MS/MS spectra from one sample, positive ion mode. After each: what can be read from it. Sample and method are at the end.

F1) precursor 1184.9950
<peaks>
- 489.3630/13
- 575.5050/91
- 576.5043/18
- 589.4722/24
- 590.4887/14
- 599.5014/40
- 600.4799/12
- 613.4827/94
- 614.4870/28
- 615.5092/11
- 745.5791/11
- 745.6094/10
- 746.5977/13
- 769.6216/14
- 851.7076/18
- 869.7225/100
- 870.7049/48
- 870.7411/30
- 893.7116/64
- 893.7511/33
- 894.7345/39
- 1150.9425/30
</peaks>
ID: Unassigned. Elutes at 7.9 min. Energy setting: 20.

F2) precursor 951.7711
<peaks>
- 161.1344/37
- 189.1237/34 [C8H17N2O3+]
- 203.0887/31
- 209.1349/37
- 245.0906/100 [C13H13N2O3+]
- 337.2354/31
- 369.1312/38 [C21H21O6+]
- 471.3283/42 [C33H43O2+]
- 581.4415/37 [C34H61O7+]
- 600.5092/28
- 607.5713/88 [C42H73NO+•]
- 631.4764/34
- 641.5301/48
- 655.4093/31
- 876.7379/58
- 879.7540/34 [C56H99N2O5+]
- 931.1264/31
- 932.7887/29
- 949.7769/81
</peaks>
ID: The ion is C59H103N2O7+. Another ion of the same compound would help confirm this. Confidence 0.93. Elutes at 7.0 min. Energy setting: 20.

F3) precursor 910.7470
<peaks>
- 121.1010/5
- 133.1017/5 [C10H13+]
- 135.1167/5
- 147.1154/7
- 149.1298/5
- 241.1944/5 [C18H25+]
- 243.2104/5 [C18H27+]
- 259.2053/14 [C18H27O+]
- 261.2197/11 [C18H29O+]
- 315.2320/5 [C21H31O2+]
- 337.2730/7 [C21H37O3+]
- 595.4706/36 [C39H63O4+]
- 596.4730/15
- 597.4849/27 [C39H65O4+]
- 598.4928/11 [C39H66O4+•]
- 599.5025/15 [C39H67O4+]
- 600.5027/5
- 857.6931/5
- 875.7087/100 [C57H95O6+]
- 876.7141/70
- 877.7172/22
- 910.7460/6 [C57H100NO7+ (precursor)]
</peaks>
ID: The ion is C57H100NO7+. Class: Glycerolipids. Confidence 0.99. Elutes at 6.4 min. Energy setting: 20.

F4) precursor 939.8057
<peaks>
- 238.7681/4
- 285.2591/3 [C21H33+]
- 291.1923/7 [C13H27N2O5+]
- 303.2384/3
- 547.3162/4
- 611.4658/4 [C39H63O5+]
- 657.3815/3
- 879.7603/11 [C56H99N2O5+]
- 881.7385/4 [C55H97N2O6+]
- 881.7999/5 [C58H105O5+]
- 921.7394/5
- 937.5146/5
- 939.7918/100
</peaks>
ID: The ion is C59H107N2O6+. Another ion of the same compound would help confirm this. Confidence 0.97. Elutes at 8.7 min. Energy setting: 20.

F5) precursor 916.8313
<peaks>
- 109.1013/8 [C8H13+]
- 263.2425/8
- 339.3078/6
- 589.5213/6 [C38H69O4+]
- 601.5289/25
- 602.5120/9 [C38H68NO4+]
- 603.5283/80
- 603.5583/25
- 604.5300/36
- 605.5455/15
- 615.5297/82
- 616.5435/30 [C40H72O4+•]
- 617.5471/99 [C40H73O4+]
- 618.5226/12 [C39H70O5+•]
- 618.5617/31 [C40H74O4+•]
- 619.5632/100 [C40H75O4+]
- 620.5701/42
- 621.5734/10
- 629.5516/9 [C41H73O4+]
- 631.5547/13 [C40H73NO4+•]
- 899.8357/8
- 916.8256/61 [C58H110NO6+ (precursor)]
</peaks>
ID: Level 4: C58H110NO6+. Elutes at 9.6 min. Energy setting: 20.

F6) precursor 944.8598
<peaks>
- 111.1093/8
- 121.1024/4
- 263.2434/5
- 265.2545/6
- 587.4876/7
- 601.4995/37
- 601.5222/67 [C39H69O4+]
- 602.5232/55 [C39H70O4+•]
- 603.5232/10
- 631.5658/4 [C41H75O4+]
- 645.5781/88 [C42H77O4+]
- 646.5789/41
- 647.5042/4
- 647.5942/100 [C42H79O4+]
- 648.5917/61 [C41H78NO4+]
- 649.6056/9
- 659.5997/5 [C43H79O4+]
- 927.8398/9 [C60H111O6+]
- 944.8665/62 [C60H114NO6+ (precursor)]
</peaks>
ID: The ion is C60H114NO6+. Class: Glycerolipids. Confidence 0.99. Elutes at 10.1 min. Energy setting: 20.

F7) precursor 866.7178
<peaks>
- 121.0981/14
- 149.1367/10
- 161.1302/7
- 247.1827/8
- 261.2198/15 [C18H29O+]
- 551.4969/12
- 552.4949/23
- 569.4541/36 [C37H61O4+]
- 570.4476/15
- 571.4702/100 [C37H63O4+]
- 572.4719/35
- 573.4568/19
- 573.4929/8
- 591.5092/9
- 592.5021/20
- 595.4719/33 [C39H63O4+]
- 596.4684/7 [C38H62NO4+]
- 597.4254/10
- 597.4596/10
- 597.4897/33 [C39H65O4+]
- 598.5082/12
- 849.6935/23 [C55H93O6+]
</peaks>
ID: Lipid: TG 52:7 (C55H92O6, [M+NH4]+). Elutes at 7.6 min. Energy setting: 20.

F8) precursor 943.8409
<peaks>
- 147.1144/15
- 151.1490/33 [C11H19+]
- 319.2541/15
- 414.3043/27 [C29H38N2+•]
- 541.4666/15
- 597.4843/100 [C34H65N2O6+]
- 598.4930/44
- 599.4819/18
- 599.5012/23
- 643.5474/30
- 644.5590/35 [C41H74NO4+]
- 644.5807/16 [C38H78NO6+]
- 645.5659/40 [C41H75NO4+•]
- 646.5503/34 [C41H74O5+•]
- 646.5819/70
- 647.5709/35 [C40H75N2O4+]
- 647.6004/22 [C42H79O4+]
- 661.5493/23 [C40H73N2O5+]
- 924.7800/15
- 925.7912/35
- 941.8342/78
- 942.2216/20
</peaks>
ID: The ion is C59H111N2O6+. Another ion of the same compound would help confirm this. Confidence 0.96. Elutes at 9.4 min. Energy setting: 20.

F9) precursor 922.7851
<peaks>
- 121.1018/10
- 149.1320/9 [C11H17+]
- 261.2170/9
- 595.4608/17 [C38H61NO4+•]
- 595.4827/11 [C35H65NO6+•]
- 596.4820/9
- 597.4921/44
- 598.4876/14
- 599.4990/10
- 602.5180/15 [C38H68NO4+]
- 605.5421/19
- 606.5554/25
- 607.5580/9
- 619.5117/8 [C42H67O3+]
- 620.5328/15
- 625.5176/53 [C41H69O4+]
- 626.5150/16 [C40H68NO4+]
- 627.5333/100 [C41H71O4+]
- 628.5386/40
- 905.7550/39 [C59H101O6+]
- 906.7521/19 [C58H100NO6+]
- 922.7915/42 [C59H104NO6+ (precursor)]
</peaks>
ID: Lipid: TG 56:7 (C59H100O6, [M+NH4]+). Elutes at 8.4 min. Energy setting: 20.

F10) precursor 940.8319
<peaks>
- 163.1474/14 [C12H19+]
- 173.1310/10
- 245.2174/16
- 261.2111/21
- 317.2484/9 [C21H33O2+]
- 383.3506/12 [C24H47O3+]
- 597.4762/100 [C38H63NO4+•]
- 597.4987/52
- 598.4847/39 [C38H64NO4+]
- 599.4897/16
- 643.4943/11 [C40H67O6+]
- 643.5668/92 [C42H75O4+]
- 644.5528/69
- 644.5954/20 [C42H78NO3+]
- 645.5402/14
- 645.5816/98 [C42H77O4+]
- 646.5793/48 [C41H76NO4+]
- 647.5967/26 [C42H79O4+]
- 923.7753/15
- 923.8087/50 [C60H107O6+]
- 924.7993/31 [C59H106NO6+]
- 940.8362/96 [C60H110NO6+ (precursor)]
</peaks>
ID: The ion is C60H110NO6+. Class: Glycerolipids. Confidence 0.96. Elutes at 9.4 min. Energy setting: 20.

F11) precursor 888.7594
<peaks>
- 243.2097/10 [C18H27+]
- 261.2205/27 [C18H29O+]
- 262.2264/4
- 313.2711/7
- 317.2465/9 [C21H33O2+]
- 523.4464/6
- 573.4859/21 [C37H65O4+]
- 574.4885/9
- 575.5016/30 [C37H67O4+]
- 576.5007/14 [C36H66NO4+]
- 577.5123/5
- 597.4856/47
- 598.4891/23
- 599.5001/7 [C39H67O4+]
- 835.7142/6 [C55H95O5+]
- 836.7200/4
- 853.7239/100 [C55H97O6+]
- 854.7238/71 [C54H96NO6+]
- 855.7292/22
</peaks>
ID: The ion is C55H102NO7+. Class: Glycerolipids. Confidence 0.98. Elutes at 6.9 min. Energy setting: 20.

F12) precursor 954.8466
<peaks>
- 109.1000/5
- 135.1169/6
- 149.1318/6 [C11H17+]
- 261.2207/17 [C18H29O+]
- 263.2381/9 [C18H31O+]
- 317.2472/8 [C21H33O2+]
- 337.2673/6
- 397.3603/5
- 397.3774/4
- 597.4868/100 [C39H65O4+]
- 598.4915/44
- 599.4938/9
- 657.5803/74 [C43H77O4+]
- 658.5879/38 [C43H78O4+•]
- 659.5958/98 [C43H79O4+]
- 660.5981/46
- 661.6029/15
- 919.8071/5 [C61H107O5+]
- 937.8185/32 [C61H109O6+]
- 938.8232/20
- 939.8281/8
- 954.8483/71 [C61H112NO6+ (precursor)]
</peaks>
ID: Lipid: TG 58:5 (C61H108O6, [M+NH4]+). Elutes at 9.6 min. Energy setting: 20.

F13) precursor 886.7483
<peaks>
- 109.1003/8 [C8H13+]
- 135.1142/8
- 259.2038/21
- 277.2155/13 [C18H29O2+]
- 313.2694/9
- 571.4691/9 [C37H63O4+]
- 573.4840/20
- 574.4904/8
- 575.5018/100 [C37H67O4+]
- 576.5042/44
- 577.5107/9
- 589.4818/41 [C37H65O5+]
- 590.4850/18
- 591.4949/15 [C37H67O5+]
- 595.4693/15
- 613.4812/72 [C39H65O5+]
- 614.4868/34
- 615.4921/7
- 851.7075/26 [C55H95O6+]
- 852.7161/16 [C55H96O6+•]
- 869.7195/7 [C55H97O7+]
- 886.7460/14 [C55H100NO7+ (precursor)]
</peaks>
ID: C55H100NO7+; most likely C55H96O7 as [M+NH4]+. No structure assigned. Class: Glycerolipids. Confidence 0.99. Elutes at 7.2 min. Energy setting: 20.

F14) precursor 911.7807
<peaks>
- 155.1071/11 [C9H15O2+]
- 159.1163/9 [C12H15+]
- 173.1298/11
- 175.1418/8
- 237.7270/29
- 273.1841/16 [C18H25O2+]
- 361.2644/100 [C25H33N2+]
- 393.3512/12 [C29H45+]
- 597.4904/12 [C39H65O4+]
- 601.5254/32
- 603.5547/13 [C36H75O6+]
- 612.5054/11
- 614.5325/23 [C36H72NO6+]
- 615.4703/9 [C37H63N2O5+]
- 877.7385/11 [C56H97N2O5+]
- 893.7250/15
- 893.7682/31 [C57H101N2O5+]
- 894.6701/62
- 894.7078/22
- 894.7538/12 [C57H100NO6+]
- 895.7344/11
- 911.7866/32 [C57H103N2O6+ (precursor)]
</peaks>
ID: The ion is C57H103N2O6+. Another ion of the same compound would help confirm this. Confidence 0.97. Elutes at 8.2 min. Energy setting: 20.

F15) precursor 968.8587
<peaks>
- 121.1002/6
- 135.1091/9
- 135.1182/7
- 163.0820/7
- 261.2209/16 [C18H29O+]
- 263.2372/5 [C18H31O+]
- 317.2425/6
- 597.4852/95 [C39H65O4+]
- 598.4877/45
- 671.5964/70 [C44H79O4+]
- 672.6033/37 [C44H80O4+•]
- 673.6117/100 [C44H81O4+]
- 674.6075/36 [C43H80NO4+]
- 674.6412/6 [C44H84NO3+]
- 675.6091/13
- 933.8597/14
- 951.8058/15
- 951.8582/11 [C62H113NO5+•]
- 952.8245/14
- 953.8809/5
- 968.8567/66 [C62H114NO6+ (precursor)]
</peaks>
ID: Level 4: C62H114NO6+. Elutes at 9.9 min. Energy setting: 20.

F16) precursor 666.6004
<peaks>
- 123.1136/5
- 137.1376/4
- 263.2405/4
- 337.2739/26 [C21H37O3+]
- 369.3319/33
- 370.3407/7
- 631.5646/100 [C41H75O4+]
- 632.5635/50 [C40H74NO4+]
- 632.6182/4
- 633.5663/13
</peaks>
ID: The ion is C41H80NO5+. Class: Glycerolipids. Confidence 1.00. Elutes at 6.3 min. Energy setting: 20.

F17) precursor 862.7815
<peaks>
- 109.1030/5
- 253.2518/5 [C17H33O+]
- 263.2337/7
- 561.4949/9
- 565.5172/74 [C36H69O4+]
- 566.5214/26
- 567.5254/5
- 575.5024/87 [C37H67O4+]
- 576.5062/38
- 577.5112/7
- 589.5173/100 [C38H69O4+]
- 590.5195/46
- 862.7821/22 [C54H104NO6+ (precursor)]
</peaks>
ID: Lipid: TG 51:2 (C54H100O6, [M+NH4]+). Elutes at 9.0 min. Energy setting: 20.

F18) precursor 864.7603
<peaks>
- 109.1016/4 [C8H13+]
- 135.1161/4
- 239.2374/5 [C16H31O+]
- 243.2115/5 [C18H27+]
- 261.2221/15 [C18H29O+]
- 279.2314/9 [C18H31O2+]
- 467.3719/7 [C28H51O5+]
- 468.3755/4
- 551.5052/54 [C35H67O4+]
- 552.5067/25
- 573.4871/13
- 591.4979/100 [C37H67O5+]
- 592.5012/38
- 848.7368/5 [C52H98NO7+]
</peaks>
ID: Tentative composition C53H102NO7+. Elutes at 7.7 min. Energy setting: 20.

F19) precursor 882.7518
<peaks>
- 109.1014/6 [C8H13+]
- 121.0991/7
- 123.1172/5
- 135.1177/5
- 197.0809/12 [C10H13O4+]
- 261.2159/4
- 263.2352/5
- 583.4725/8 [C38H63O4+]
- 585.4868/100 [C38H65O4+]
- 586.4896/37
- 587.5003/32 [C38H67O4+]
- 588.5048/11
- 597.4821/22
- 598.4886/8
- 599.5026/43 [C39H67O4+]
- 600.5074/20
- 601.5117/8
- 865.7271/27 [C56H97O6+]
- 866.6945/4
- 866.7285/12
- 867.7341/5
- 882.7526/35 [C56H100NO6+ (precursor)]
</peaks>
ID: triacylglycerol; TG 53:6; C56H96O6; [M+NH4]+. Elutes at 8.1 min. Energy setting: 20.

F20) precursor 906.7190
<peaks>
- 107.0855/12 [C8H11+]
- 119.0856/16 [C9H11+]
- 121.0999/16
- 133.1011/10 [C10H13+]
- 147.1150/12
- 159.1180/14
- 259.2044/20 [C18H27O+]
- 261.2201/14 [C18H29O+]
- 277.2172/15 [C18H29O2+]
- 577.5294/10
- 578.5242/20
- 593.4552/17 [C39H61O4+]
- 595.4714/99 [C39H63O4+]
- 596.4720/37
- 611.4695/100 [C39H63O5+]
- 612.4701/38
- 613.4751/23
- 614.4767/12
- 871.6917/14
- 872.7102/10
- 889.6883/12
- 906.7119/17 [C57H96NO7+ (precursor)]
</peaks>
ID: Level 3: C57H92O7 | [M+NH4]+ | TG 54:9;O or isomer. Class: triacylglycerol. Elutes at 6.3 min. Energy setting: 20.

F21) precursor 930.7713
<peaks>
- 277.2154/40 [C18H29O2+]
- 489.3547/26
- 491.3665/9 [C37H47+]
- 491.3859/9 [C34H51O2+]
- 599.5017/9 [C39H67O4+]
- 601.5161/88 [C39H69O4+]
- 602.5193/42
- 603.5331/11 [C39H71O4+]
- 613.4810/96 [C39H65O5+]
- 614.4800/44 [C38H64NO5+]
- 615.4963/100 [C39H67O5+]
- 616.5016/45
- 633.5049/10
- 771.6149/52 [C48H83O7+]
- 772.6121/29 [C47H82NO7+]
- 781.6229/9
- 877.7253/18 [C57H97O6+]
- 878.7309/11 [C57H98O6+•]
- 895.7379/43 [C57H99O7+]
- 896.7425/33 [C57H100O7+•]
- 897.7409/10
- 930.7713/39 [C57H104NO8+ (precursor)]
</peaks>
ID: The ion is C57H104NO8+. Class: Glycerolipids. Confidence 0.98. Elutes at 6.2 min. Energy setting: 20.

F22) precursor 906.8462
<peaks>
- 265.2502/5
- 577.5162/27 [C37H69O4+]
- 578.5236/10
- 605.5481/100 [C39H73O4+]
- 606.5507/46
- 607.5613/59
- 608.5649/24
- 633.5798/23 [C41H77O4+]
- 634.5800/10 [C40H76NO4+]
- 906.8463/21 [C57H112NO6+ (precursor)]
</peaks>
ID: The ion is C57H112NO6+. Class: Glycerolipids. Confidence 1.00. Elutes at 10.1 min. Energy setting: 20.

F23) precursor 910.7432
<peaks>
- 109.1017/9 [C8H13+]
- 121.1017/10
- 135.1176/9
- 259.2046/15 [C18H27O+]
- 277.2170/11 [C18H29O2+]
- 337.2729/9 [C21H37O3+]
- 595.4712/19 [C39H63O4+]
- 596.4738/9
- 597.4853/38 [C39H65O4+]
- 598.4889/16
- 599.5007/87 [C39H67O4+]
- 600.5037/40
- 601.5079/9
- 613.4811/100 [C39H65O5+]
- 614.4824/50
- 615.4944/41
- 616.4976/14
- 875.7059/26
- 876.7142/18
- 893.7183/14
- 894.7224/9 [C56H96NO7+]
- 910.7449/17 [C57H100NO7+ (precursor)]
</peaks>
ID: TG 54:7;O, C57H96O7, [M+NH4]+ (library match). Compound class: triacylglycerol. Elutes at 6.9 min. Energy setting: 20.

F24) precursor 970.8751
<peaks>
- 263.2350/7
- 599.5027/65 [C39H67O4+]
- 600.5036/31
- 673.6097/100 [C44H81O4+]
- 674.6121/57 [C43H80NO4+]
- 675.6157/14
- 675.6414/5
- 676.6287/6
- 953.8455/19
- 954.8501/11 [C61H112NO6+]
- 955.8492/5
- 970.8771/53 [C62H116NO6+ (precursor)]
</peaks>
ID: The ion is C62H116NO6+. Class: Glycerolipids. Confidence 0.99. Elutes at 10.2 min. Energy setting: 20.

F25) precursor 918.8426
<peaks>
- 109.1012/5 [C8H13+]
- 123.1155/5
- 263.2394/8
- 575.4693/18
- 575.5016/100 [C37H67O4+]
- 576.5043/33
- 589.5255/18
- 603.5277/5
- 617.5516/6 [C40H73O4+]
- 621.5809/70 [C40H77O4+]
- 622.5817/37
- 623.5944/6 [C40H79O4+]
- 631.5660/12 [C41H75O4+]
- 632.5656/10
- 645.4787/6
- 645.5778/95 [C42H77O4+]
- 646.5757/45 [C41H76NO4+]
- 647.5962/8 [C42H79O4+]
- 918.8480/39 [C58H112NO6+ (precursor)]
</peaks>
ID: The ion is C58H112NO6+. Class: Glycerolipids. Confidence 1.00. Elutes at 10.0 min. Energy setting: 20.

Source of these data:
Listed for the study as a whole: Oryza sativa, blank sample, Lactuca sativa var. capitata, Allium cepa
MS platform: Waters Xevo G2 Q-Tof
This injection: tissue: seed; organism: Glycine max
Dataset: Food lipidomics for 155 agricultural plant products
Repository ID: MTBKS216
